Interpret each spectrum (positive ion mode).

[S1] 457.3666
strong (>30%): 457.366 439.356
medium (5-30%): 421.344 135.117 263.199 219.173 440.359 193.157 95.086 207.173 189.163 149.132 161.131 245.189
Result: C30H49O3+; most likely C30H48O3 as [M+H]+. No structure assigned. RT 7.4 min.
Assigned peaks: m/z 457.366 C30H49O3+ precursor; m/z 439.356 C30H47O2+ (loss of H2O); m/z 421.344 C30H45O+ (loss of 2 H2O); m/z 263.199 C17H27O2+; m/z 245.189 C17H25O+; m/z 219.173 C15H23O+; m/z 207.173 C14H23O+; m/z 193.157 C13H21O+; m/z 189.163 C14H21+; m/z 161.131 C12H17+; m/z 149.132 C11H17+; m/z 135.117 C10H15+; m/z 95.086 C7H11+

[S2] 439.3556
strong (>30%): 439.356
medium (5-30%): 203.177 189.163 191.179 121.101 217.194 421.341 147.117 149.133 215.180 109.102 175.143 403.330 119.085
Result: The ion is C30H47O2+. RT 7.4 min.
Assigned peaks: m/z 439.356 C30H47O2+ precursor; m/z 421.341 C30H45O+ (loss of H2O); m/z 403.330 C30H43+ (loss of 2 H2O); m/z 217.194 C16H25+; m/z 215.180 C16H23+; m/z 203.177 C15H23+; m/z 191.179 C14H23+; m/z 189.163 C14H21+; m/z 147.117 C11H15+; m/z 121.101 C9H13+; m/z 119.085 C9H11+; m/z 109.102 C8H13+

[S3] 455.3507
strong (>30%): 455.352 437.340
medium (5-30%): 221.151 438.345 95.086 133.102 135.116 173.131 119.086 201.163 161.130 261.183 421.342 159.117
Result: The ion is C30H47O3+. RT 6.7 min.
Assigned peaks: m/z 455.352 C30H47O3+ precursor; m/z 437.340 C30H45O2+ (loss of H2O); m/z 261.183 C17H25O2+; m/z 221.151 C14H21O2+; m/z 201.163 C15H21+; m/z 173.131 C13H17+; m/z 161.130 C12H17+; m/z 159.117 C12H15+; m/z 135.116 C10H15+; m/z 133.102 C10H13+; m/z 119.086 C9H11+; m/z 95.086 C7H11+

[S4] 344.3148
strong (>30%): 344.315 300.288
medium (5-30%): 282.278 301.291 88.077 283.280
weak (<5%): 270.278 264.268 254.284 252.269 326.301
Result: C20H42NO3+; most likely C20H41NO3 as [M+H]+. No structure assigned. RT 7.5 min.
Candidates for C20H41NO3 [M+H]+, with the chance of each: 10% 4-(hydroxymethyl)-2-methyl-6-tetradecyl-1,3-oxazinan-5-ol, CCCCCCCCCCCCCCC1OC(C)NC(CO)C1O; 90% other
Assigned peaks: m/z 344.315 C20H42NO3+ precursor; m/z 300.288 C18H38NO2+ (loss of C2H4O); m/z 282.278 C18H36NO+ (loss of C2H6O2); m/z 270.278 C17H36NO+ (loss of C3H6O2); m/z 264.268 C18H34N+ (loss of C2H8O3); m/z 254.284 C17H36N+ (loss of C3H6O3); m/z 88.077 C4H10NO+

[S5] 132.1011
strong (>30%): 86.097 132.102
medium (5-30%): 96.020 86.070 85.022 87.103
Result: C6H14NO2+; most likely C6H13NO2 as [M+H]+. No structure assigned. RT 7.0 min.
Candidates for C6H13NO2 [M+H]+, with the chance of each: 30% Isoleucine, CCC(C)C(N)C(=O)O; 5% Leucine, CC(C)CC(N)C(=O)O; 65% other
Assigned peaks: m/z 132.102 C6H14NO2+ precursor; m/z 86.097 C5H12N+ (loss of CH2O2)

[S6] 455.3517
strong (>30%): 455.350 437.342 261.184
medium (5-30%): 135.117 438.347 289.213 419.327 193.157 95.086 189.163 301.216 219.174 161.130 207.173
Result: The ion is C30H47O3+. Class: Prenol lipids. RT 7.2 min.
Assigned peaks: m/z 455.350 C30H47O3+ precursor; m/z 437.342 C30H45O2+ (loss of H2O); m/z 419.327 C30H43O+ (loss of 2 H2O); m/z 301.216 C20H29O2+; m/z 289.213 C19H29O2+; m/z 261.184 C17H25O2+; m/z 219.174 C15H23O+; m/z 207.173 C14H23O+; m/z 193.157 C13H21O+; m/z 189.163 C14H21+; m/z 161.130 C12H17+; m/z 135.117 C10H15+; m/z 95.086 C7H11+

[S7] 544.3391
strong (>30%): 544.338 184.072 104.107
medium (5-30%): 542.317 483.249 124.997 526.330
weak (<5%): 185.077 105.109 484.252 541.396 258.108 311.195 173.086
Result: LPC 20:4, C28H50NO7P, [M+H]+; lysophosphatidylcholine by its class-specific fragments. RT 7.4 min.
Assigned peaks: m/z 544.338 C28H51NO7P+ precursor; m/z 526.330 C28H49NO6P+ (loss of H2O); m/z 184.072 C5H15NO4P+; m/z 104.107 C5H14NO+

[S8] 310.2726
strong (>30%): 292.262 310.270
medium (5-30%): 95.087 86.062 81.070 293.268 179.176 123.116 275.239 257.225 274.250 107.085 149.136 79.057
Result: The ion is C19H36NO2+. RT 6.7 min.
Assigned peaks: m/z 310.270 C19H36NO2+ precursor; m/z 292.262 C19H34NO+ (loss of H2O); m/z 274.250 C19H32N+ (loss of 2 H2O); m/z 257.225 C19H29+ (loss of 2 H2O + NH3); m/z 123.116 C9H15+; m/z 107.085 C8H11+; m/z 81.070 C6H9+

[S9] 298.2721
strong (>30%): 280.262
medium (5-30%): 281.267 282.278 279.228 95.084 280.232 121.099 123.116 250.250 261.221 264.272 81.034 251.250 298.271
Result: The ion is C18H36NO2+. RT 6.7 min.
Assigned peaks: m/z 280.262 C18H34NO+ (loss of H2O); m/z 250.250 C17H32N+ (loss of CH4O2); m/z 123.116 C9H15+; m/z 95.084 C7H11+; m/z 81.034 C5H5O+

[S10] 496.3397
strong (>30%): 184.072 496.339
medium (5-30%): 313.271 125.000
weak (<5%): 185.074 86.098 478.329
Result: The ion is C24H51NO7P+. Class: Glycerophospholipids. RT 7.5 min.
Assigned peaks: m/z 496.339 C24H51NO7P+ precursor; m/z 313.271 C19H37O3+; m/z 184.072 C5H15NO4P+; m/z 125.000 C2H6O4P+

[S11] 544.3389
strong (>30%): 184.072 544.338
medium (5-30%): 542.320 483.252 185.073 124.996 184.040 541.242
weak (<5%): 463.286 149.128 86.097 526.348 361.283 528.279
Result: lysophosphatidylcholine; LPC 20:4; C28H50NO7P; [M+H]+. RT 7.3 min.
Assigned peaks: m/z 544.338 C28H51NO7P+ precursor; m/z 184.072 C5H15NO4P+

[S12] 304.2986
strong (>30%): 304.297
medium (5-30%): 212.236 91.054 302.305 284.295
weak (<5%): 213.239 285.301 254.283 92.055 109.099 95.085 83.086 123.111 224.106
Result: Benzododecinium, CCCCCCCCCCCC[N+](C)(C)Cc1ccccc1 or a close isomer (C21H38N, [M]+). Class: Benzene and substituted derivatives. RT 7.4 min.
Candidates for C21H38N [M]+, with the chance of each: 99% Benzododecinium, CCCCCCCCCCCC[N+](C)(C)Cc1ccccc1; 1% other
Assigned peaks: m/z 304.297 C21H38N+ precursor; m/z 254.283 C17H36N+ (loss of C4H2); m/z 212.236 C14H30N+ (loss of C7H8); m/z 91.054 C7H7+

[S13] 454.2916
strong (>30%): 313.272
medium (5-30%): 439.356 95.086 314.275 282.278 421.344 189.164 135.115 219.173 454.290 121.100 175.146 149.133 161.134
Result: [M+H]+ of LPE 16:0, C21H44NO7P (rule-based lipid annotation). RT 7.4 min.
Assigned peaks: m/z 454.290 C21H45NO7P+ precursor; m/z 313.272 C19H37O3+; m/z 282.278 C18H36NO+; m/z 219.173 C15H23O+; m/z 189.164 C14H21+; m/z 175.146 C13H19+; m/z 149.133 C11H17+; m/z 135.115 C10H15+; m/z 121.100 C9H13+; m/z 95.086 C7H11+

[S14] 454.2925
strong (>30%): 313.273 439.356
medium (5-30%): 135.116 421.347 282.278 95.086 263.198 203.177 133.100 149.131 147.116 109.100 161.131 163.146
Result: lysophosphatidylethanolamine; LPE 16:0; C21H44NO7P; [M+H]+. The spectrum gives chain length, not branching or attachment site. RT 7.4 min.
Assigned peaks: m/z 313.273 C19H37O3+; m/z 282.278 C18H36NO+; m/z 203.177 C15H23+; m/z 163.146 C12H19+; m/z 161.131 C12H17+; m/z 149.131 C11H17+; m/z 147.116 C11H15+; m/z 135.116 C10H15+; m/z 133.100 C10H13+; m/z 109.100 C8H13+; m/z 95.086 C7H11+

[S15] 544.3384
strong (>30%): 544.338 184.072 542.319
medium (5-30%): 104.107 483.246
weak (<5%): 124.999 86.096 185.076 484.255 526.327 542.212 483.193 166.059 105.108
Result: [M+H]+ of LPC 20:4, C28H50NO7P (rule-based lipid annotation). RT 7.4 min.
Assigned peaks: m/z 544.338 C28H51NO7P+ precursor; m/z 526.327 C28H49NO6P+ (loss of H2O); m/z 184.072 C5H15NO4P+; m/z 124.999 C2H6O4P+; m/z 104.107 C5H14NO+; m/z 86.096 C5H12N+

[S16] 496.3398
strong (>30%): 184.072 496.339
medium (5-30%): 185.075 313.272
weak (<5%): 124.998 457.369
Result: The ion is C24H51NO7P+. Class: Glycerophospholipids. RT 7.5 min.
Assigned peaks: m/z 496.339 C24H51NO7P+ precursor; m/z 313.272 C19H37O3+; m/z 184.072 C5H15NO4P+; m/z 124.998 C2H6O4P+

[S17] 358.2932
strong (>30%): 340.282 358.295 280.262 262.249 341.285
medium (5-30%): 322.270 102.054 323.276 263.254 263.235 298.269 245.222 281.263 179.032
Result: The ion is C20H40NO4+. RT 7.4 min.
Assigned peaks: m/z 358.295 C20H40NO4+ precursor; m/z 340.282 C20H38NO3+ (loss of H2O); m/z 322.270 C20H36NO2+ (loss of 2 H2O); m/z 298.269 C18H36NO2+ (loss of C2H4O2); m/z 280.262 C18H34NO+ (loss of C2H6O3); m/z 263.235 C18H31O+ (loss of C2H9NO3); m/z 262.249 C18H32N+ (loss of C2H8O4); m/z 102.054 C4H8NO2+

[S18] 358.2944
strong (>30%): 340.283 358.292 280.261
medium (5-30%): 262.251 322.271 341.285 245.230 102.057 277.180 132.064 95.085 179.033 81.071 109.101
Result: The ion is C20H40NO4+. RT 7.4 min.
Assigned peaks: m/z 358.292 C20H40NO4+ precursor; m/z 340.283 C20H38NO3+ (loss of H2O); m/z 322.271 C20H36NO2+ (loss of 2 H2O); m/z 280.261 C18H34NO+ (loss of C2H6O3); m/z 262.251 C18H32N+ (loss of C2H8O4); m/z 132.064 C5H10NO3+; m/z 109.101 C8H13+; m/z 95.085 C7H11+; m/z 81.071 C6H9+

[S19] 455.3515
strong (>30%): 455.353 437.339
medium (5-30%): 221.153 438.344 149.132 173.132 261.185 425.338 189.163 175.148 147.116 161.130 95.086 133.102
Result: The ion is C30H47O3+. RT 6.7 min.
Assigned peaks: m/z 455.353 C30H47O3+ precursor; m/z 437.339 C30H45O2+ (loss of H2O); m/z 425.338 C29H45O2+ (loss of CH2O); m/z 261.185 C17H25O2+; m/z 221.153 C14H21O2+; m/z 189.163 C14H21+; m/z 175.148 C13H19+; m/z 173.132 C13H17+; m/z 149.132 C11H17+; m/z 147.116 C11H15+; m/z 133.102 C10H13+; m/z 95.086 C7H11+

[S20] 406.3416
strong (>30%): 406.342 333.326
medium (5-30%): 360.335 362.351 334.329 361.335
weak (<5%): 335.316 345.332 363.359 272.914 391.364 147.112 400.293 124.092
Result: C24H44N3O2+; most likely C24H43N3O2 as [M+H]+. No structure assigned. Class: Carboxylic acids and derivatives. RT 7.1 min.
Assigned peaks: m/z 406.342 C24H44N3O2+ precursor; m/z 362.351 C23H44N3+ (loss of CO2); m/z 360.335 C23H42N3+ (loss of CH2O2); m/z 333.326 C22H41N2+ (loss of C2H3NO2); m/z 147.112 C6H15N2O2+

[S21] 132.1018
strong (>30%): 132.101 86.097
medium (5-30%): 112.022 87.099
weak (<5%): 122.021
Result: C6H14NO2+; most likely C6H13NO2 as [M+H]+. No structure assigned. Class: Carboxylic acids and derivatives. RT 6.9 min.
Candidates for C6H13NO2 [M+H]+, with the chance of each: 30% Leucine, CC(C)CC(N)C(=O)O; 70% other
Assigned peaks: m/z 132.101 C6H14NO2+ precursor; m/z 86.097 C5H12N+ (loss of CH2O2)

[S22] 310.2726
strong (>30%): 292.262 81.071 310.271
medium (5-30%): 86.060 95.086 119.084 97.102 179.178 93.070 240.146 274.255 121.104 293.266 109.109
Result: The ion is C19H36NO2+. RT 6.7 min.
Assigned peaks: m/z 310.271 C19H36NO2+ precursor; m/z 292.262 C19H34NO+ (loss of H2O); m/z 179.178 C13H23+; m/z 119.084 C9H11+; m/z 97.102 C7H13+; m/z 95.086 C7H11+; m/z 93.070 C7H9+; m/z 86.060 C4H8NO+; m/z 81.071 C6H9+

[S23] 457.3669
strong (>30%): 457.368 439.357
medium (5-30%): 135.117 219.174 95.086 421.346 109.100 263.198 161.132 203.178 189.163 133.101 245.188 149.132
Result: C30H49O3+; most likely C30H48O3 as [M+H]+. No structure assigned. RT 7.3 min.
Assigned peaks: m/z 457.368 C30H49O3+ precursor; m/z 439.357 C30H47O2+ (loss of H2O); m/z 421.346 C30H45O+ (loss of 2 H2O); m/z 263.198 C17H27O2+; m/z 245.188 C17H25O+; m/z 219.174 C15H23O+; m/z 203.178 C15H23+; m/z 189.163 C14H21+; m/z 161.132 C12H17+; m/z 149.132 C11H17+; m/z 135.117 C10H15+; m/z 133.101 C10H13+; m/z 109.100 C8H13+; m/z 95.086 C7H11+

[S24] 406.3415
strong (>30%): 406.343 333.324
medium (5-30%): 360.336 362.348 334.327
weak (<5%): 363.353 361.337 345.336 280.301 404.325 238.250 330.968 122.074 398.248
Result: C24H44N3O2+; most likely C24H43N3O2 as [M+H]+. No structure assigned. Class: Carboxylic acids and derivatives. RT 7.1 min.
Assigned peaks: m/z 406.343 C24H44N3O2+ precursor; m/z 362.348 C23H44N3+ (loss of CO2); m/z 360.336 C23H42N3+ (loss of CH2O2); m/z 333.324 C22H41N2+ (loss of C2H3NO2); m/z 280.301 C19H38N+; m/z 238.250 C16H32N+

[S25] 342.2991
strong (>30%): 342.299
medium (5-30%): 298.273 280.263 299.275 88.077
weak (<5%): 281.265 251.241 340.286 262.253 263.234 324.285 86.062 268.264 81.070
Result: The ion is C20H40NO3+. RT 7.1 min.
Assigned peaks: m/z 342.299 C20H40NO3+ precursor; m/z 324.285 C20H38NO2+ (loss of H2O); m/z 298.273 C18H36NO2+ (loss of C2H4O); m/z 280.263 C18H34NO+ (loss of C2H6O2); m/z 268.264 C17H34NO+ (loss of C3H6O2); m/z 263.234 C18H31O+ (loss of C2H9NO2); m/z 262.253 C18H32N+ (loss of C2H8O3); m/z 88.077 C4H10NO+; m/z 81.070 C6H9+

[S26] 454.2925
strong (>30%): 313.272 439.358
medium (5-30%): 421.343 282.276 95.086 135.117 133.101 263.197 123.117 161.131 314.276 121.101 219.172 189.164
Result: Fragments are those of a lysophosphatidylethanolamine. Mass fits LPE 16:0, C21H44NO7P, as [M+H]+. RT 7.4 min.
Assigned peaks: m/z 313.272 C19H37O3+; m/z 282.276 C18H36NO+; m/z 219.172 C15H23O+; m/z 189.164 C14H21+; m/z 161.131 C12H17+; m/z 135.117 C10H15+; m/z 133.101 C10H13+; m/z 123.117 C9H15+; m/z 121.101 C9H13+; m/z 95.086 C7H11+

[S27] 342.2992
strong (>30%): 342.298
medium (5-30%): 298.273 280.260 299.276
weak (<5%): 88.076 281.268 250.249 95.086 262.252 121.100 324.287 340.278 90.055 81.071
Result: The ion is C20H40NO3+. RT 7.1 min.
Assigned peaks: m/z 342.298 C20H40NO3+ precursor; m/z 324.287 C20H38NO2+ (loss of H2O); m/z 298.273 C18H36NO2+ (loss of C2H4O); m/z 280.260 C18H34NO+ (loss of C2H6O2); m/z 262.252 C18H32N+ (loss of C2H8O3); m/z 121.100 C9H13+; m/z 95.086 C7H11+; m/z 90.055 C3H8NO2+; m/z 88.076 C4H10NO+

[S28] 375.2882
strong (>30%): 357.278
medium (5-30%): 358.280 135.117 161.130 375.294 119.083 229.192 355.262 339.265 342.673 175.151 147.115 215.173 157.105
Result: The ion is C24H39O3+. Class: Steroids and steroid derivatives. RT 6.8 min.
Assigned peaks: m/z 357.278 C24H37O2+ (loss of H2O); m/z 339.265 C24H35O+ (loss of 2 H2O); m/z 229.192 C17H25+; m/z 161.130 C12H17+; m/z 147.115 C11H15+; m/z 135.117 C10H15+

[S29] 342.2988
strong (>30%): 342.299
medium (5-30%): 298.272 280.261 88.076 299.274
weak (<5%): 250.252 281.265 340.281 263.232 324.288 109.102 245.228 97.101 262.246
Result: C20H40NO3+; most likely C20H39NO3 as [M+H]+. No structure assigned. RT 7.1 min.
Candidates for C20H39NO3 [M+H]+, with the chance of each: 7% 4-(2-aminoethyl)-2-(1-hydroxyethyl)hexadec-9-enoic acid, CCCCCCC=CCCCCC(CCN)CC(C(=O)O)C(C)O; 5% CCCCCCC=CCCCC(CCC(C(=O)O)C(C)O)CNC; 88% other
Assigned peaks: m/z 342.299 C20H40NO3+ precursor; m/z 324.288 C20H38NO2+ (loss of H2O); m/z 298.272 C18H36NO2+ (loss of C2H4O); m/z 280.261 C18H34NO+ (loss of C2H6O2); m/z 250.252 C17H32N+ (loss of C3H8O3); m/z 109.102 C8H13+; m/z 88.076 C4H10NO+

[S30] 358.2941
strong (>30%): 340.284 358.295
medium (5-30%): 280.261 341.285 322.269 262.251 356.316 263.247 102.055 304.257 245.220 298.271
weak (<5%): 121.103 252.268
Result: The ion is C20H40NO4+. RT 7.4 min.
Assigned peaks: m/z 358.295 C20H40NO4+ precursor; m/z 340.284 C20H38NO3+ (loss of H2O); m/z 322.269 C20H36NO2+ (loss of 2 H2O); m/z 298.271 C18H36NO2+ (loss of C2H4O2); m/z 280.261 C18H34NO+ (loss of C2H6O3); m/z 262.251 C18H32N+ (loss of C2H8O4); m/z 252.268 C17H34N+; m/z 102.055 C4H8NO2+

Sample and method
Organism: Mus musculus
Instrument: maXis
Preparation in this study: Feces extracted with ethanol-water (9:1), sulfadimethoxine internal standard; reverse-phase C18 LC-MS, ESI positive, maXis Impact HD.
Sample metadata: time: 2 months; method: reverse phase C18, ESI positive, maXis Impact HD; antibiotics: none; health: no IgA; material: feces; strain: C57Bl/6; genotype: Iga knockout; treatment: normal chow diet; extract: ethanol-water (9:1)
Project: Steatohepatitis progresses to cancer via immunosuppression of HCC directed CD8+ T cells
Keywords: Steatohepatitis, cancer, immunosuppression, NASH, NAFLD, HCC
